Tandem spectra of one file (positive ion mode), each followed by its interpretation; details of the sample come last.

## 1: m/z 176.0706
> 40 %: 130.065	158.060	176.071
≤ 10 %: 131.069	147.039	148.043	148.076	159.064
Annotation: Likely formula C10H9NO2 ([M+H]+, ion C10H10NO2+). (p = 0.94). Eluted at 111 s.
Peaks: m/z 130.065 C9H8N+ loss of CH2O2; m/z 148.076 C9H10NO+ loss of CO; m/z 158.060 C10H8NO+ loss of H2O; m/z 176.071 precursor

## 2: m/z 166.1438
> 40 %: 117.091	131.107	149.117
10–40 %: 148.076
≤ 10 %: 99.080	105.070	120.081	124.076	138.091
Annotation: Likely formula C7H16O3 ([M+NH4]+, ion C7H20NO3+). (p = 0.95). Eluted at 194 s.
Peaks: m/z 117.091 C6H13O2+ loss of CH7NO; m/z 131.107 C7H15O2+ loss of H2O + NH3; m/z 149.117 C7H17O3+ loss of NH3

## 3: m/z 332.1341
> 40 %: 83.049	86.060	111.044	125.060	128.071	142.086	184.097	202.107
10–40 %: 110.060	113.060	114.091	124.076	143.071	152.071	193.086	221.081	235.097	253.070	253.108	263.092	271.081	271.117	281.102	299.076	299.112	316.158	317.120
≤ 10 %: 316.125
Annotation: Ion formula probably C14H22NO8+. (p = 0.84). Eluted at 167 s.
Peaks: m/z 83.049 C5H7O+; m/z 86.060 C4H8NO+; m/z 110.060 C6H8NO+; m/z 111.044 C6H7O2+; m/z 113.060 C6H9O2+; m/z 114.091 C6H12NO+; m/z 124.076 C7H10NO+; m/z 125.060 C7H9O2+; m/z 128.071 C6H10NO2+; m/z 142.086 C7H12NO2+; m/z 143.071 C7H11O3+; m/z 152.071 C8H10NO2+; m/z 184.097 C9H14NO3+; m/z 193.086 C11H13O3+; m/z 202.107 C9H16NO4+; m/z 221.081 C12H13O4+; m/z 235.097 C13H15O4+ loss of CH7NO4; m/z 253.070 C12H13O6+ loss of C2H9NO2; m/z 253.108 C13H17O5+ loss of CH5NO3; m/z 271.081 C12H15O7+ loss of C2H7NO; m/z 271.117 C13H19O6+ loss of CH3NO2

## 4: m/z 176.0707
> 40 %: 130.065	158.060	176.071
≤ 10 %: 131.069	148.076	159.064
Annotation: Likely formula C10H9NO2 ([M+H]+, ion C10H10NO2+). (p = 0.94). Eluted at 132 s.
Peaks: m/z 130.065 C9H8N+ loss of CH2O2; m/z 148.076 C9H10NO+ loss of CO; m/z 158.060 C10H8NO+ loss of H2O; m/z 176.071 precursor

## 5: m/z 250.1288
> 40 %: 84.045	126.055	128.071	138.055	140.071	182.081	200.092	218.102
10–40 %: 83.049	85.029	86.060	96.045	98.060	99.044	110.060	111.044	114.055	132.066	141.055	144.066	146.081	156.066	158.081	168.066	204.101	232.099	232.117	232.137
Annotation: Likely formula C10H19NO6 ([M+H]+, ion C10H20NO6+). (p = 0.92). Eluted at 71 s.
Peaks: m/z 83.049 C5H7O+; m/z 84.045 C4H6NO+; m/z 85.029 C4H5O2+; m/z 86.060 C4H8NO+; m/z 96.045 C5H6NO+; m/z 98.060 C5H8NO+; m/z 99.044 C5H7O2+; m/z 110.060 C6H8NO+; m/z 111.044 C6H7O2+; m/z 114.055 C5H8NO2+; m/z 126.055 C6H8NO2+; m/z 128.071 C6H10NO2+; m/z 132.066 C5H10NO3+; m/z 138.055 C7H8NO2+; m/z 140.071 C7H10NO2+; m/z 141.055 C7H9O3+; m/z 144.066 C6H10NO3+; m/z 146.081 C6H12NO3+; m/z 156.066 C7H10NO3+ loss of C3H10O3; m/z 158.081 C7H12NO3+ loss of C3H8O3; m/z 168.066 C8H10NO3+ loss of C2H10O3; m/z 182.081 C9H12NO3+ loss of CH8O3; m/z 200.092 C9H14NO4+ loss of CH6O2; m/z 218.102 C9H16NO5+ loss of CH4O; m/z 232.117 C10H18NO5+ loss of H2O

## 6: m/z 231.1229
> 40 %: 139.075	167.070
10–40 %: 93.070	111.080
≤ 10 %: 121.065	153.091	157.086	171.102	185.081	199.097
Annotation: Likely formula C11H18O5 ([M+H]+, ion C11H19O5+). (p = 0.99). Eluted at 381 s.
Peaks: m/z 93.070 C7H9+; m/z 111.080 C7H11O+; m/z 121.065 C8H9O+; m/z 139.075 C8H11O2+ loss of C3H8O3; m/z 153.091 C9H13O2+ loss of C2H6O3; m/z 157.086 C8H13O3+ loss of C3H6O2; m/z 167.070 C9H11O3+ loss of C2H8O2; m/z 171.102 C9H15O3+ loss of C2H4O2; m/z 185.081 C9H13O4+ loss of C2H6O; m/z 199.097 C10H15O4+ loss of CH4O
Candidates for C11H18O5 [M+H]+, with the chance of each: 18% dimethyl 4-oxononanedioate, COC(=O)CCCCC(=O)CCC(=O)OC; 82% other

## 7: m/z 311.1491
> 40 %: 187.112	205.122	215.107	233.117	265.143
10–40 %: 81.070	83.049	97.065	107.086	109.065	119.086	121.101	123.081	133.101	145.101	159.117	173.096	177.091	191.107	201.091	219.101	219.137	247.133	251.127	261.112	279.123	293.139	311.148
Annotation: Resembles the [M+H]+ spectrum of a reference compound (COC(=O)C1=CC(O)C23OOC1CC2(C)CCC3C(C)C, m/z 297.1697); the precursor differs by +O -H2. That gives C16H22O6 ([M+H]+). The scaffold is a hypothesis. Eluted at 399 s.
Peaks: m/z 81.070 C6H9+; m/z 83.049 C5H7O+; m/z 97.065 C6H9O+; m/z 107.086 C8H11+; m/z 109.065 C7H9O+; m/z 119.086 C9H11+; m/z 121.101 C9H13+; m/z 123.081 C8H11O+; m/z 133.101 C10H13+; m/z 145.101 C11H13+; m/z 159.117 C12H15+; m/z 173.096 C12H13O+; m/z 187.112 C13H15O+; m/z 191.107 C12H15O2+; m/z 201.091 C13H13O2+; m/z 205.122 C13H17O2+; m/z 215.107 C14H15O2+ loss of C2H8O4; m/z 219.101 C13H15O3+ loss of C3H8O3; m/z 219.137 C14H19O2+ loss of C2H4O4; m/z 233.117 C14H17O3+ loss of C2H6O3; m/z 247.133 C15H19O3+ loss of CH2O2 + H2O; m/z 261.112 C15H17O4+ loss of CH6O2; m/z 265.143 C15H21O4+ loss of CH2O2; m/z 279.123 C15H19O5+ loss of CH4O; m/z 293.139 C16H21O5+ loss of H2O; m/z 311.148 precursor

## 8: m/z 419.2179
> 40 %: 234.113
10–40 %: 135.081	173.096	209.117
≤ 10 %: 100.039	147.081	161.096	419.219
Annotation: Likely formula C22H27NO6 ([M+NH4]+, ion C22H31N2O6+). (p = 0.96). Eluted at 448 s.
Peaks: m/z 135.081 C9H11O+; m/z 161.096 C11H13O+; m/z 173.096 C12H13O+; m/z 209.117 C12H17O3+; m/z 234.113 C13H16NO3+; m/z 419.219 precursor
Candidates for C22H27NO6 [M+NH4]+, with the chance of each: 19% CC(C)(c1ccc(OCC(O)CO)cc1)c1ccc(OCC2CNC(=O)O2)cc1 (in silico); 81% other

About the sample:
Source given for the study: environmental samples
Instrument: Q Exactive
Preparation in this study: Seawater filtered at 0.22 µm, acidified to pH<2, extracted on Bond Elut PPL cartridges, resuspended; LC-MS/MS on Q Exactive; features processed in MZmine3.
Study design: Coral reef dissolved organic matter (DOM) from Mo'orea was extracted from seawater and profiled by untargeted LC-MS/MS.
Material: seawater DOM (PPL extract)
Setting: coral reef, Mo'orea
Method: Q Exactive LC-MS/MS, PPL extract
Study: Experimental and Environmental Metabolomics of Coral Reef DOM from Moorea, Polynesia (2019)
